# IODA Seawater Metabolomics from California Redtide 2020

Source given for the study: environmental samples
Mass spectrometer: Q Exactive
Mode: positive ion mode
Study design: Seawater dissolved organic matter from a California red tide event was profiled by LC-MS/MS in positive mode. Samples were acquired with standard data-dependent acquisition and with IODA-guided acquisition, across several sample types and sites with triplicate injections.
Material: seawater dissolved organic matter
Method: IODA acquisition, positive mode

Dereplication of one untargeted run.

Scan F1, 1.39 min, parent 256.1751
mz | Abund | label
250.9384 | 3 | 
239.1488 | 73 | C10H23O6+ (loss of NH3)
232.9283 | 7 | 
204.9333 | 2 | 
195.1228 | 5 | C8H19O5+ (piece *OCCOCCOCCOCCO)
177.1122 | 9 | C8H17O4+ (piece *CCOCCOCCOCCO)
176.9386 | 2 | 
175.0970 | 3 | 
167.0856 | 2 | 
158.9280 | 2 | 
151.0964 | 7 | C6H15O4+ (piece *OCCOCCOCCO)
133.0860 | 68 | 
120.0809 | 4 | 
115.0565 | 2 | 
107.0706 | 2 | 
89.0603 | 100 | C4H9O2+ (piece *CCOCCO)
87.0446 | 4 | 
84.9604 | 2 | 
Call: Best structure, with high confidence: pentaethylene glycol, OCCOCCOCCOCCOCCO (C10H22O6, [M+NH4]+). Class: Organooxygen compounds.
Possible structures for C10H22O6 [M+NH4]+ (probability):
- 0.91 pentaethylene glycol, OCCOCCOCCOCCOCCO
- 0.09 something else

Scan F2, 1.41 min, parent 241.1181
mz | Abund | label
241.1191 | 10 | C11H17N2O4+ precursor
223.1078 | 100 | C11H15N2O3+ (loss of H2O)
211.1075 | 10 | C10H15N2O3+ (loss of CH2O)
208.0842 | 24 | C10H12N2O3+•
196.1261 | 98 | 
195.1229 | 29 | 
181.0975 | 11 | C9H13N2O2+ (loss of C2H4O2)
178.1157 | 6 | 
176.0577 | 4 | 
166.0738 | 5 | 
163.0865 | 42 | C9H11N2O+ (loss of C2H6O3)
151.0864 | 22 | C8H11N2O+ (loss of C3H6O3)
149.0708 | 20 | C8H9N2O+ (loss of C3H8O3)
136.0624 | 5 | 
134.0893 | 22 | 
133.0860 | 15 | 
90.0635 | 23 | 
89.0602 | 38 | C4H9O2+ (loss of C7H8N2O2)
Call: Ion C11H17N2O4+, likely [M+H]+ of C11H16N2O4; structure open.

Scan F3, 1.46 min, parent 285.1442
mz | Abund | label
285.1452 | 100 | C13H21N2O5+ precursor
270.1212 | 13 | C12H18N2O5+•
267.1343 | 1 | C13H19N2O4+ (loss of H2O)
241.0817 | 16 | C10H13N2O5+ (loss of C3H8)
240.1526 | 9 | 
239.1487 | 2 | 
239.1039 | 2 | C11H15N2O4+ (loss of C2H6O)
226.1310 | 16 | C11H18N2O3+•
209.0925 | 3 | 
197.0921 | 26 | C9H13N2O3+ (loss of C4H8O2)
195.1137 | 2 | C10H15N2O2+ (loss of C3H6O3)
150.0789 | 2 | 
134.0898 | 3 | 
133.0863 | 4 | 
95.0494 | 1 | 
90.0637 | 2 | 
89.0604 | 4 | 
80.9484 | 1 | 
Call: Level 3: C13H20N2O5 | [M+H]+ | Palythene or isomer | CC=CNC1=C(OC)C(=NCC(=O)O)CC(O)(CO)C1 Could also be CCC=NC1=C(OC)C(=NCC(=O)O)CC(O)(CO)C1. (Organic acids and derivatives > Carboxylic acids and derivatives)

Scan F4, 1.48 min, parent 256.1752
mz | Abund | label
250.9389 | 3 | 
239.1488 | 78 | C10H23O6+ (loss of NH3)
232.9283 | 5 | 
214.9174 | 1 | 
204.9337 | 2 | 
195.1228 | 5 | C8H19O5+ (piece *OCCOCCOCCOCCO)
177.1121 | 9 | C8H17O4+ (piece *CCOCCOCCOCCO)
176.9379 | 2 | 
175.0967 | 2 | 
167.0852 | 1 | 
158.9276 | 2 | 
151.0966 | 6 | C6H15O4+ (piece *OCCOCCOCCO)
133.0860 | 70 | 
115.0564 | 1 | 
107.0705 | 2 | 
89.0602 | 100 | C4H9O2+ (piece *CCOCCO)
87.0446 | 3 | 
84.9603 | 2 | 
Call: Best structure, with high confidence: pentaethylene glycol, OCCOCCOCCOCCOCCO (C10H22O6, [M+NH4]+). Class: Organooxygen compounds.
Possible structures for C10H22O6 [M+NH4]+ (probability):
- 0.91 pentaethylene glycol, OCCOCCOCCOCCOCCO
- 0.09 something else

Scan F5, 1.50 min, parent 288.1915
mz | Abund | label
253.0696 | 2 | 
235.0962 | 2 | 
213.1597 | 26 | C11H21N2O2+ (loss of C2H5NO2)
199.1452 | 3 | 
189.1229 | 3 | 
185.1649 | 68 | C10H21N2O+ (loss of C3H5NO3)
175.1073 | 16 | C7H15N2O3+ (loss of C6H11NO)
171.1491 | 11 | C9H19N2O+ (loss of C4H7NO3)
143.1185 | 3 | 
109.1014 | 2 | 
86.0970 | 100 | C5H12N+
84.0812 | 1 | 
Call: Ion C13H26N3O4+, likely [M+H]+ of C13H25N3O4; structure open. Class: Polypeptides.

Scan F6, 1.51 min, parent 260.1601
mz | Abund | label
260.1620 | 4 | C11H22N3O4+ precursor
243.1341 | 39 | C11H19N2O4+ (loss of NH3)
242.1499 | 100 | C11H20N3O3+ (loss of H2O)
242.1043 | 3 | 
225.1233 | 4 | C11H17N2O3+ (loss of H2O + NH3)
197.1285 | 56 | C10H17N2O2+ (loss of CH5NO2)
196.1447 | 17 | C10H18N3O+ (loss of CH2O2 + H2O)
171.1127 | 9 | C8H15N2O2+ (loss of C3H7NO2)
157.1337 | 11 | C8H17N2O+ (loss of C3H5NO3)
143.1179 | 41 | C7H15N2O+ (loss of C4H7NO3)
141.0660 | 3 | 
132.1020 | 36 | C6H14NO2+ (loss of C5H8N2O2)
129.0659 | 12 | C5H9N2O2+ (loss of C6H13NO2)
101.0713 | 8 | C4H9N2O+ (loss of C7H13NO3)
86.0970 | 92 | C5H12N+ (loss of C6H10N2O4)
84.0450 | 35 | C4H6NO+ (loss of C7H16N2O3)
83.0610 | 38 | C4H7N2+ (loss of C7H15NO4)
75.0560 | 4 | C2H7N2O+ (loss of C9H15NO3)
Call: Ion C11H22N3O4+, likely [M+H]+ of C11H21N3O4; structure open. Class: Carboxylic acids and derivatives.
Possible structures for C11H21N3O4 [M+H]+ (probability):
- 0.10 Gln-Ile, CCC(C)C(NC(=O)C(N)CCC(N)=O)C(=O)O
- 0.06 Gln-Leu, CC(C)CC(NC(=O)C(N)CCC(N)=O)C(=O)O
- 0.84 something else

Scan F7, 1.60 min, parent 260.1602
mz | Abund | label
260.1629 | 4 | C11H22N3O4+ precursor
243.1342 | 40 | C11H19N2O4+ (loss of NH3)
242.1500 | 100 | C11H20N3O3+ (loss of H2O)
242.1079 | 3 | 
225.1238 | 3 | 
197.1286 | 44 | C10H17N2O2+ (loss of CH5NO2)
196.1445 | 14 | C10H18N3O+ (loss of CH2O2 + H2O)
171.1127 | 10 | C8H15N2O2+ (loss of C3H7NO2)
157.1333 | 5 | C8H17N2O+ (loss of C3H5NO3)
143.1180 | 56 | C7H15N2O+ (loss of C4H7NO3)
141.0660 | 4 | C6H9N2O2+ (loss of C5H13NO2)
132.1021 | 36 | C6H14NO2+ (loss of C5H8N2O2)
129.0659 | 9 | C5H9N2O2+ (loss of C6H13NO2)
101.0714 | 8 | C4H9N2O+ (loss of C7H13NO3)
86.0970 | 79 | C5H12N+ (loss of C6H10N2O4)
84.0450 | 32 | C4H6NO+ (loss of C7H16N2O3)
83.0610 | 31 | C4H7N2+ (loss of C7H15NO4)
75.0561 | 5 | C2H7N2O+ (loss of C9H15NO3)
Call: Ion C11H22N3O4+, likely [M+H]+ of C11H21N3O4; structure open. Class: Carboxylic acids and derivatives.
Possible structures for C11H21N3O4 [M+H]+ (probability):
- 0.10 Gln-Ile, CCC(C)C(NC(=O)C(N)CCC(N)=O)C(=O)O
- 0.06 Gln-Leu, CC(C)CC(NC(=O)C(N)CCC(N)=O)C(=O)O
- 0.84 something else

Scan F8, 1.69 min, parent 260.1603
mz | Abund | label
260.1638 | 3 | C11H22N3O4+ precursor
243.1340 | 37 | C11H19N2O4+ (loss of NH3)
242.1499 | 100 | C11H20N3O3+ (loss of H2O)
225.1253 | 4 | 
198.1119 | 1 | 
197.1285 | 44 | C10H17N2O2+ (loss of CH5NO2)
196.1446 | 15 | C10H18N3O+ (loss of CH2O2 + H2O)
171.1127 | 5 | C8H15N2O2+ (loss of C3H7NO2)
157.1334 | 1 | 
147.0767 | 2 | 
143.1180 | 25 | C7H15N2O+ (loss of C4H7NO3)
141.0657 | 4 | 
132.1020 | 42 | C6H14NO2+ (loss of C5H8N2O2)
129.0660 | 7 | C5H9N2O2+ (loss of C6H13NO2)
101.0713 | 7 | C4H9N2O+ (loss of C7H13NO3)
86.0970 | 59 | C5H12N+ (loss of C6H10N2O4)
84.0450 | 31 | C4H6NO+ (loss of C7H16N2O3)
83.0610 | 35 | C4H7N2+ (loss of C7H15NO4)
Call: Ion C11H22N3O4+, likely [M+H]+ of C11H21N3O4; structure open. Class: Carboxylic acids and derivatives.
Possible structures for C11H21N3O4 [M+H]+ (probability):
- 0.10 Gln-Ile, CCC(C)C(NC(=O)C(N)CCC(N)=O)C(=O)O
- 0.06 Gln-Leu, CC(C)CC(NC(=O)C(N)CCC(N)=O)C(=O)O
- 0.84 something else

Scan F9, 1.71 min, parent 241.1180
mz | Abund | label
241.1197 | 9 | C11H17N2O4+ precursor
223.1079 | 100 | C11H15N2O3+ (loss of H2O)
211.1076 | 10 | C10H15N2O3+ (loss of CH2O)
208.0842 | 27 | C10H12N2O3+•
196.1262 | 68 | 
195.1231 | 22 | 
181.0976 | 11 | C9H13N2O2+ (loss of C2H4O2)
178.1151 | 3 | 
176.0581 | 4 | 
166.0736 | 5 | 
163.0866 | 42 | C9H11N2O+ (loss of C2H6O3)
151.0864 | 24 | C8H11N2O+ (loss of C3H6O3)
149.0708 | 22 | C8H9N2O+ (loss of C3H8O3)
136.0635 | 4 | 
134.0893 | 17 | 
133.0860 | 12 | 
90.0635 | 16 | 
89.0602 | 29 | C4H9O2+ (loss of C7H8N2O2)
Call: Ion C11H17N2O4+, likely [M+H]+ of C11H16N2O4; structure open.

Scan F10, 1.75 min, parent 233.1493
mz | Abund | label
233.1499 | 73 | C10H21N2O4+ precursor
215.1394 | 30 | C10H19N2O3+ (loss of H2O)
215.0892 | 95 | 
204.9340 | 7 | 
187.1441 | 64 | C9H19N2O2+ (loss of CH2O2)
187.0870 | 20 | 
185.0380 | 37 | 
176.9382 | 11 | 
169.1341 | 8 | C9H17N2O+ (loss of CH2O2 + H2O)
158.9281 | 6 | 
155.0273 | 16 | 
132.1020 | 100 | C6H14NO2+ (loss of C4H7NO2)
127.0327 | 36 | 
119.0862 | 6 | C9H11+ (loss of CH10N2O4)
101.0712 | 11 | C4H9N2O+ (loss of C6H12O3)
86.0970 | 68 | C5H12N+ (loss of C5H9NO4)
84.9603 | 9 | 
84.0451 | 12 | C4H6NO+ (loss of C6H15NO3)
Call: Ion C10H21N2O4+, likely [M+H]+ of C10H20N2O4; structure open. Class: Carboxylic acids and derivatives.
Possible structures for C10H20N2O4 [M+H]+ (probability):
- 0.06 Threonylleucine, CC(C)CC(NC(=O)C(N)C(C)O)C(=O)O
- 0.04 Thr-Ile, CCC(C)C(NC(=O)C(N)C(C)O)C(=O)O
- 0.90 something else

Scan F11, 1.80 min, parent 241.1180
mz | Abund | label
241.1203 | 8 | C11H17N2O4+ precursor
223.1078 | 100 | C11H15N2O3+ (loss of H2O)
211.1075 | 10 | C10H15N2O3+ (loss of CH2O)
208.0842 | 26 | C10H12N2O3+•
196.1261 | 38 | 
195.1236 | 10 | 
181.0977 | 11 | C9H13N2O2+ (loss of C2H4O2)
176.0584 | 5 | 
166.0737 | 6 | 
163.0866 | 43 | C9H11N2O+ (loss of C2H6O3)
151.0865 | 25 | C8H11N2O+ (loss of C3H6O3)
149.0709 | 20 | C8H9N2O+ (loss of C3H8O3)
136.0635 | 4 | 
134.0892 | 9 | 
133.0860 | 9 | 
107.0858 | 3 | 
90.0635 | 10 | 
89.0602 | 21 | C4H9O2+ (loss of C7H8N2O2)
Call: Ion C11H17N2O4+, likely [M+H]+ of C11H16N2O4; structure open.

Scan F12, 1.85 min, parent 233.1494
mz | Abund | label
233.1497 | 59 | C10H21N2O4+ precursor
215.1390 | 23 | C10H19N2O3+ (loss of H2O)
215.0891 | 45 | 
204.9324 | 3 | 
187.1442 | 59 | C9H19N2O2+ (loss of CH2O2)
187.0871 | 7 | 
185.0373 | 5 | 
176.9382 | 4 | 
169.1336 | 10 | C9H17N2O+ (loss of CH2O2 + H2O)
158.9281 | 3 | 
143.1175 | 5 | 
142.1226 | 3 | 
132.1020 | 100 | C6H14NO2+ (loss of C4H7NO2)
127.0325 | 3 | 
101.0713 | 9 | C4H9N2O+ (loss of C6H12O3)
86.0970 | 65 | C5H12N+ (loss of C5H9NO4)
84.9604 | 5 | 
84.0450 | 10 | C4H6NO+ (loss of C6H15NO3)
Call: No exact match. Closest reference: 3-hydroxypentanoyl leucine, CCC(O)CC(=O)NC(CC(C)C)C(=O)O ([M+H]+ 232.1543), shifted by +0.9952 (+N -CH). (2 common, 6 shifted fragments) So [M+H]+ of C10H20N2O4. The formula is firmer than the structure.

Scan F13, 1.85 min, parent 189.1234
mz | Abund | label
189.1262 | 8 | 
171.1160 | 2 | 
161.0960 | 1 | 
156.0907 | 1 | 
153.0551 | 1 | 
143.1179 | 46 | C7H15N2O+ (loss of CH2O2)
143.0859 | 1 | 
132.1020 | 66 | C6H14NO2+ (loss of C2H3NO)
125.0599 | 1 | 
111.0446 | 1 | 
105.0702 | 1 | 
86.0970 | 100 | C5H12N+ (loss of C3H5NO3)
81.0705 | 1 | 
79.0549 | 1 | 
Call: Ion C8H17N2O3+, likely [M+H]+ of C8H16N2O3; structure open. Class: Carboxylic acids and derivatives.
Possible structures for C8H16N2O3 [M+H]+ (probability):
- 0.16 Gly-Ile, CCC(C)C(NC(=O)CN)C(=O)O
- 0.12 Gly-Leu, CC(C)CC(NC(=O)CN)C(=O)O
- 0.72 something else

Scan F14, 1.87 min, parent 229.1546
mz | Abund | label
229.1546 | 34 | C11H21N2O3+ precursor
197.0777 | 2 | 
183.1129 | 5 | C9H15N2O2+ (loss of C2H6O)
181.0965 | 3 | 
171.0624 | 4 | 
165.0910 | 2 | 
151.0749 | 3 | 
147.0803 | 3 | 
123.0802 | 3 | 
116.0709 | 100 | C5H10NO2+ (loss of C6H11NO)
109.0651 | 4 | 
105.0701 | 3 | 
95.0859 | 2 | 
93.0702 | 3 | 
91.0544 | 3 | 
86.0970 | 59 | C5H12N+ (loss of C6H9NO3)
84.0446 | 3 | 
81.0705 | 3 | 
Call: Ion C11H21N2O3+, likely [M+H]+ of C11H20N2O3; structure open. Class: Carboxylic acids and derivatives.
Possible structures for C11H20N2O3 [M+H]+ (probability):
- 0.27 H-Ile-Pro-OH, CCC(C)C(N)C(=O)N1CCCC1C(=O)O
- 0.17 Leucylproline, CC(C)CC(N)C(=O)N1CCCC1C(=O)O
- 0.56 something else

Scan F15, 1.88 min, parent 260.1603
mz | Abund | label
260.1632 | 6 | C11H22N3O4+ precursor
243.1343 | 34 | C11H19N2O4+ (loss of NH3)
243.0866 | 4 | 
242.1502 | 100 | C11H20N3O3+ (loss of H2O)
225.1241 | 5 | C11H17N2O3+ (loss of H2O + NH3)
225.0757 | 4 | 
207.1017 | 3 | 
197.1285 | 44 | C10H17N2O2+ (loss of CH5NO2)
196.1447 | 16 | C10H18N3O+ (loss of CH2O2 + H2O)
179.0705 | 4 | 
171.1126 | 14 | C8H15N2O2+ (loss of C3H7NO2)
143.1180 | 71 | C7H15N2O+ (loss of C4H7NO3)
132.1020 | 44 | C6H14NO2+ (loss of C5H8N2O2)
129.0659 | 13 | C5H9N2O2+ (loss of C6H13NO2)
101.0713 | 15 | C4H9N2O+ (loss of C7H13NO3)
86.0970 | 92 | C5H12N+ (loss of C6H10N2O4)
84.0450 | 32 | C4H6NO+ (loss of C7H16N2O3)
83.0610 | 38 | C4H7N2+ (loss of C7H15NO4)
Call: Ion C11H22N3O4+, likely [M+H]+ of C11H21N3O4; structure open. Class: Carboxylic acids and derivatives.
Possible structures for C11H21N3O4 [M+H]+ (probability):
- 0.10 Gln-Ile, CCC(C)C(NC(=O)C(N)CCC(N)=O)C(=O)O
- 0.06 Gln-Leu, CC(C)CC(NC(=O)C(N)CCC(N)=O)C(=O)O
- 0.84 something else

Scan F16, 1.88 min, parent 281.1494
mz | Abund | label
281.1501 | 56 | C14H21N2O4+ precursor
263.1393 | 8 | C14H19N2O3+ (loss of H2O)
263.1016 | 7 | 
245.1283 | 7 | C14H17N2O2+ (loss of 2 H2O)
235.1444 | 8 | C13H19N2O2+ (loss of CH2O2)
182.0812 | 56 | C9H12NO3+ (loss of C5H9NO)
165.0776 | 5 | 
165.0548 | 27 | C9H9O3+ (loss of C5H12N2O)
162.0417 | 6 | 
147.0443 | 6 | C9H7O2+ (loss of C5H14N2O2)
136.0757 | 100 | C8H10NO+ (loss of C6H11NO3)
123.0794 | 31 | 
122.0712 | 13 | 
120.0811 | 7 | C8H10N+ (loss of C6H11NO4)
119.0859 | 5 | C9H11+ (loss of C5H10N2O4)
119.0494 | 8 | C8H7O+ (loss of C6H14N2O3)
91.0549 | 9 | C7H7+ (loss of C7H14N2O4)
82.9456 | 13 | 
Call: Ion C14H21N2O4+, likely [M+H]+ of C14H20N2O4; structure open. Class: Carboxylic acids and derivatives.
Possible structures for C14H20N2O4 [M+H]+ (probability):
- 0.07 2-(5-aminopentanoylamino)-3-(4-hydroxyphenyl)propanoic acid, NCCCCC(=O)NC(Cc1ccc(O)cc1)C(=O)O
- 0.06 Val-Tyr, CC(C)C(N)C(=O)NC(Cc1ccc(O)cc1)C(=O)O
- 0.87 something else

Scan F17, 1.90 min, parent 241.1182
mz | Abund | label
241.1218 | 5 | 
223.1079 | 100 | C11H15N2O3+ (loss of H2O)
211.1078 | 10 | C10H15N2O3+ (loss of CH2O)
208.0843 | 26 | C10H12N2O3+•
196.1262 | 25 | 
195.1237 | 7 | 
181.0978 | 10 | C9H13N2O2+ (loss of C2H4O2)
176.0580 | 3 | 
166.0735 | 5 | 
163.0867 | 45 | C9H11N2O+ (loss of C2H6O3)
151.0866 | 25 | C8H11N2O+ (loss of C3H6O3)
149.0710 | 21 | C8H9N2O+ (loss of C3H8O3)
148.0631 | 4 | 
136.0633 | 5 | 
134.0896 | 9 | 
133.0857 | 6 | 
90.0636 | 7 | 
89.0603 | 18 | C4H9O2+ (loss of C7H8N2O2)
Call: Ion C11H17N2O4+, likely [M+H]+ of C11H16N2O4; structure open.

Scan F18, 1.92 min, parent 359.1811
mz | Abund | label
359.1813 | 100 | C16H27N2O7+ precursor
344.1577 | 6 | C15H24N2O7+•
341.1726 | 2 | 
300.1675 | 9 | C14H24N2O5+•
271.1288 | 16 | C12H19N2O5+ (loss of C4H8O2)
245.1113 | 5 | 
230.0901 | 2 | 
227.1759 | 3 | C12H23N2O2+ (loss of C4H4O5)
227.1390 | 18 | C11H19N2O3+ (loss of C5H8O4)
213.1592 | 2 | C11H21N2O2+ (loss of C5H6O5)
199.1806 | 7 | C11H23N2O+ (loss of C5H4O6)
186.1002 | 5 | 
185.1646 | 5 | C10H21N2O+ (loss of C6H6O6)
147.0769 | 3 | C5H11N2O3+
143.1177 | 2 | C7H15N2O+
133.0609 | 3 | C4H9N2O3+
130.0500 | 2 | C5H8NO3+
86.0970 | 18 | C5H12N+
Call: Ion formula probably C16H27N2O7+.

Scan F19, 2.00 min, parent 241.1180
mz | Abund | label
223.1079 | 100 | C11H15N2O3+ (loss of H2O)
211.1076 | 9 | C10H15N2O3+ (loss of CH2O)
208.0842 | 29 | C10H12N2O3+•
196.1260 | 16 | 
195.1247 | 4 | 
181.0976 | 11 | C9H13N2O2+ (loss of C2H4O2)
176.0580 | 4 | 
166.0735 | 6 | 
163.0866 | 42 | C9H11N2O+ (loss of C2H6O3)
151.0866 | 26 | C8H11N2O+ (loss of C3H6O3)
149.0709 | 21 | C8H9N2O+ (loss of C3H8O3)
136.0631 | 5 | 
134.0895 | 5 | 
133.0862 | 6 | 
107.0858 | 4 | C8H11+ (loss of C3H6N2O4)
91.0640 | 4 | 
90.0635 | 6 | 
89.0603 | 18 | C4H9O2+ (loss of C7H8N2O2)
Call: Ion C11H17N2O4+, likely [M+H]+ of C11H16N2O4; structure open.

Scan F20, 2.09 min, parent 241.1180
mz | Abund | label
223.1079 | 100 | C11H15N2O3+ (loss of H2O)
211.1075 | 10 | C10H15N2O3+ (loss of CH2O)
208.0842 | 25 | C10H12N2O3+•
196.1261 | 4 | 
181.0977 | 11 | C9H13N2O2+ (loss of C2H4O2)
176.0583 | 4 | 
166.0735 | 4 | 
163.0866 | 38 | C9H11N2O+ (loss of C2H6O3)
151.0866 | 23 | C8H11N2O+ (loss of C3H6O3)
149.0708 | 20 | C8H9N2O+ (loss of C3H8O3)
148.0629 | 3 | 
136.0634 | 4 | 
135.0910 | 4 | 
133.0862 | 4 | 
107.0860 | 4 | C8H11+ (loss of C3H6N2O4)
91.0643 | 6 | 
90.0636 | 5 | 
89.0602 | 18 | C4H9O2+ (loss of C7H8N2O2)
Call: Ion C11H17N2O4+, likely [M+H]+ of C11H16N2O4; structure open.

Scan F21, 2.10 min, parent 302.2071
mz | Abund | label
302.2073 | 4 | C14H28N3O4+ precursor
285.0970 | 3 | 
284.1127 | 2 | 
267.0868 | 4 | 
249.0757 | 2 | 
243.1306 | 4 | 
221.0810 | 2 | 
214.0906 | 8 | 
213.1597 | 24 | C11H21N2O2+ (loss of C3H7NO2)
213.0873 | 3 | 
203.1390 | 8 | C9H19N2O3+ (loss of C5H9NO)
199.1807 | 3 | 
189.1240 | 5 | C8H17N2O3+ (loss of C6H11NO)
185.1649 | 79 | C10H21N2O+ (loss of C4H7NO3)
159.1129 | 5 | C7H15N2O2+ (loss of C7H13NO2)
157.1338 | 3 | 
116.0710 | 12 | C5H10NO2+ (loss of C9H18N2O2)
86.0970 | 100 | C5H12N+
Call: Ion C14H28N3O4+, likely [M+H]+ of C14H27N3O4; structure open.
Possible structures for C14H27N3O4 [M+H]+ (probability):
- 0.06 Ile-Val-Ala, CCC(C)C(N)C(=O)NC(C(=O)NC(C)C(=O)O)C(C)C
- 0.04 Leu-Val-Ala, CC(C)CC(N)C(=O)NC(C(=O)NC(C)C(=O)O)C(C)C
- 0.90 something else

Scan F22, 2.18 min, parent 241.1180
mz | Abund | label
223.1080 | 100 | C11H15N2O3+ (loss of H2O)
211.1075 | 11 | C10H15N2O3+ (loss of CH2O)
208.0842 | 29 | C10H12N2O3+•
181.0978 | 10 | C9H13N2O2+ (loss of C2H4O2)
176.0581 | 5 | 
166.0738 | 6 | 
163.0866 | 43 | C9H11N2O+ (loss of C2H6O3)
151.0865 | 24 | C8H11N2O+ (loss of C3H6O3)
149.0708 | 21 | C8H9N2O+ (loss of C3H8O3)
136.0633 | 4 | 
135.0910 | 8 | 
135.0805 | 5 | 
134.0893 | 4 | 
133.0860 | 8 | 
128.0709 | 6 | C6H10NO2+ (loss of C5H7NO2)
91.0643 | 12 | 
90.0636 | 8 | 
89.0602 | 25 | C4H9O2+ (loss of C7H8N2O2)
Call: Ion C11H17N2O4+, likely [M+H]+ of C11H16N2O4; structure open.

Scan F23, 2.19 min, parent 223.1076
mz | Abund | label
223.1082 | 17 | C11H15N2O3+ precursor
208.0842 | 3 | 
205.1198 | 4 | 
177.1275 | 3 | 
177.1028 | 12 | C10H13N2O+ (loss of CH2O2)
166.0862 | 37 | C9H12NO2+ (loss of C2H3NO)
163.1111 | 6 | 
163.0868 | 5 | C9H11N2O+ (loss of C2H4O2)
159.1170 | 3 | 
149.0711 | 5 | C8H9N2O+ (loss of C3H6O2)
149.0596 | 3 | 
123.0808 | 3 | 
121.1014 | 3 | 
120.0810 | 100 | C8H10N+ (loss of C3H5NO3)
107.0859 | 4 | 
99.0444 | 10 | C5H7O2+ (loss of C6H8N2O)
95.0859 | 3 | 
89.0601 | 3 | 
Call: Composition C11H15N2O3+; not identified further. Class: Carboxylic acids and derivatives.

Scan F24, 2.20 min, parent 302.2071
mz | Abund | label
302.2058 | 2 | C14H28N3O4+ precursor
285.0983 | 1 | 
267.0854 | 3 | 
249.0762 | 2 | 
227.1756 | 1 | 
221.0815 | 2 | 
213.1597 | 25 | C11H21N2O2+ (loss of C3H7NO2)
203.1390 | 6 | C9H19N2O3+ (loss of C5H9NO)
199.1806 | 4 | 
193.0865 | 1 | 
189.1238 | 9 | C8H17N2O3+ (loss of C6H11NO)
185.1649 | 75 | C10H21N2O+ (loss of C4H7NO3)
159.1136 | 2 | 
155.0430 | 2 | 
116.0711 | 4 | C5H10NO2+ (loss of C9H18N2O2)
102.0918 | 2 | 
89.0599 | 2 | 
86.0970 | 100 | C5H12N+
Call: Ion C14H28N3O4+, likely [M+H]+ of C14H27N3O4; structure open. Class: Polypeptides.

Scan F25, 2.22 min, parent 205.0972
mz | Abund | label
205.0971 | 5 | C11H13N2O2+ precursor
188.0706 | 100 | C11H10NO2+ (loss of NH3)
170.0599 | 4 | C11H8NO+ (loss of H2O + NH3)
159.1168 | 2 | 
159.0916 | 8 | C10H11N2+ (loss of CH2O2)
146.0601 | 77 | C9H8NO+ (loss of C2H5NO)
145.1013 | 1 | 
144.0808 | 12 | C10H10N+ (loss of CH3NO2)
143.0729 | 1 | 
132.0808 | 4 | C9H10N+ (loss of C2H3NO2)
130.0660 | 1 | C9H8N+ (loss of C2H5NO2)
120.0810 | 1 | 
118.0654 | 12 | C8H8N+ (loss of C3H5NO2)
117.0705 | 2 | 
105.0704 | 2 | 
99.0445 | 2 | 
85.0290 | 1 | 
81.0703 | 1 | 
Call: [M+H]+ of Tryptophan (C11H12N2O2); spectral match. NC(Cc1c[nH]c2ccccc12)C(=O)O Could also be O=C(O)CNCc1c[nH]c2ccccc12. Belongs to Indoles and derivatives.

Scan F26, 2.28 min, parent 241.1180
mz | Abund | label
223.1080 | 100 | C11H15N2O3+ (loss of H2O)
211.1078 | 10 | C10H15N2O3+ (loss of CH2O)
208.0842 | 28 | C10H12N2O3+•
181.0977 | 11 | C9H13N2O2+ (loss of C2H4O2)
176.0584 | 5 | 
166.0738 | 6 | 
163.0866 | 43 | C9H11N2O+ (loss of C2H6O3)
151.0865 | 24 | C8H11N2O+ (loss of C3H6O3)
149.0709 | 21 | C8H9N2O+ (loss of C3H8O3)
136.0634 | 5 | 
135.0909 | 13 | 
135.0804 | 4 | 
134.0893 | 6 | 
133.0860 | 14 | 
107.0857 | 4 | 
91.0642 | 16 | 
90.0636 | 13 | 
89.0602 | 41 | C4H9O2+ (loss of C7H8N2O2)
Call: Ion C11H17N2O4+, likely [M+H]+ of C11H16N2O4; structure open.

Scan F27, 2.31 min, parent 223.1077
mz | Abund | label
223.1088 | 8 | C11H15N2O3+ precursor
205.1230 | 3 | 
177.1258 | 3 | 
177.1026 | 16 | C10H13N2O+ (loss of CH2O2)
166.0863 | 48 | C9H12NO2+ (loss of C2H3NO)
163.1114 | 4 | 
163.0869 | 4 | C9H11N2O+ (loss of C2H4O2)
149.0962 | 2 | 
149.0712 | 3 | 
149.0596 | 3 | 
123.0803 | 3 | 
120.0810 | 100 | C8H10N+ (loss of C3H5NO3)
117.0549 | 5 | C5H9O3+ (loss of C6H6N2)
107.0860 | 3 | 
99.0445 | 24 | C5H7O2+ (loss of C6H8N2O)
95.0862 | 3 | 
91.0545 | 3 | 
89.0602 | 4 | 
Call: Composition C11H15N2O3+; not identified further. Class: Carboxylic acids and derivatives.

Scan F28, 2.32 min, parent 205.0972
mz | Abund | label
205.0971 | 2 | C11H13N2O2+ precursor
188.0707 | 100 | C11H10NO2+ (loss of NH3)
170.0600 | 4 | C11H8NO+ (loss of H2O + NH3)
160.0755 | 1 | C10H10NO+ (loss of CH3NO)
159.0918 | 8 | C10H11N2+ (loss of CH2O2)
146.0601 | 85 | C9H8NO+ (loss of C2H5NO)
144.0809 | 14 | C10H10N+ (loss of CH3NO2)
143.0730 | 1 | 
142.0654 | 1 | C10H8N+ (loss of CH5NO2)
132.0809 | 5 | C9H10N+ (loss of C2H3NO2)
130.0653 | 1 | C9H8N+ (loss of C2H5NO2)
118.0654 | 13 | C8H8N+ (loss of C3H5NO2)
99.0446 | 2 | 
91.0548 | 1 | C7H7+ (loss of C4H6N2O2)
Call: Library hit: Tryptophan; C11H12N2O2; [M+H]+; NC(Cc1c[nH]c2ccccc12)C(=O)O. Ambiguous: O=C(O)CNCc1c[nH]c2ccccc12 fits too. Compound class: Organoheterocyclic compounds / Indoles and derivatives.

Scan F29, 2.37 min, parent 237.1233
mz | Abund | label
237.1267 | 16 | 
219.1126 | 4 | C12H15N2O2+ (loss of H2O)
219.0759 | 2 | 
191.1189 | 6 | C11H15N2O+ (loss of CH2O2)
177.0907 | 2 | 
166.0862 | 100 | C9H12NO2+ (loss of C3H5NO)
159.1168 | 2 | 
149.0963 | 2 | 
149.0713 | 2 | 
149.0596 | 3 | 
131.0856 | 2 | 
131.0492 | 2 | 
120.0810 | 98 | C8H10N+ (loss of C4H7NO3)
103.0547 | 2 | 
103.0394 | 2 | 
93.0704 | 2 | 
91.0548 | 3 | 
87.0446 | 11 | C4H7O2+ (loss of C8H10N2O)
Call: Ion C12H17N2O3+, likely [M+H]+ of C12H16N2O3; structure open. Class: Carboxylic acids and derivatives.
Possible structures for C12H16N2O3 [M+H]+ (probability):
- 0.30 Ala-phe, CC(N)C(=O)NC(Cc1ccccc1)C(=O)O
- 0.70 something else
